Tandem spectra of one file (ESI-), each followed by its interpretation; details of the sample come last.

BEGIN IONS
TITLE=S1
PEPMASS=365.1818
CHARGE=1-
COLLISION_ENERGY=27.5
59.012 16
94.065 4
99.044 4
109.064 7
111.080 3
115.075 8
125.096 4
127.075 6
181.123 10 C11H17O2-
183.138 6
189.138 4
211.134 14 C12H19O3-
227.129 5 C12H19O4-
229.144 21 C12H21O4-
233.129 7
245.139 23 C12H21O5-
255.124 6 C13H19O5-
273.135 29 C13H21O6- loss of C3H8O3
277.119 6
291.145 100 C13H23O7- loss of C3H6O2
292.149 5
365.182 94 C16H29O9- (precursor)
END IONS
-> Ion formula C16H29O9-; adduct and structure open. Confidence 0.92.

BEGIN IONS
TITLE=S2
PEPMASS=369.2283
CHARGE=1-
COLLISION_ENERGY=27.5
263.238 24 C18H31O-
264.241 1
279.233 6 C18H31O2- loss of C2H2O4
281.249 100 C18H33O2- loss of C2O4
282.252 5
289.217 1
307.228 21 C19H31O3- loss of CH2O3
308.233 1
325.238 33 C19H33O4- loss of CO2
326.243 2
351.218 87 C20H31O5- loss of H2O
352.221 5
369.228 82 C20H33O6- (precursor)
END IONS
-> Likely formula C20H34O6 ([M-H]-, ion C20H33O6-). Confidence 0.99.

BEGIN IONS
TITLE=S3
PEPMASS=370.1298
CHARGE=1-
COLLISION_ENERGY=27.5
105.070 5
106.041 6
116.049 3
128.034 1
130.065 22
142.065 2
145.053 3
146.060 4
148.076 2
158.060 2
160.076 17
203.058 12
204.065 2
226.123 2
235.049 5
254.119 9 C16H16NO2-
266.119 4 C17H16NO2-
310.109 83 C18H16NO4- loss of C2H4O2
311.112 4
322.107 2
352.119 2
370.130 100 C20H20NO6- (precursor)
END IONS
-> Ion formula C20H20NO6-; adduct and structure open. Confidence 0.96.

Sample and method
Study organism: Marchantia polymorpha
Acquired on: Q Exactive
Study: Reference metabolome of Marchantia polymorpha, several tissues, redundant spectra removed
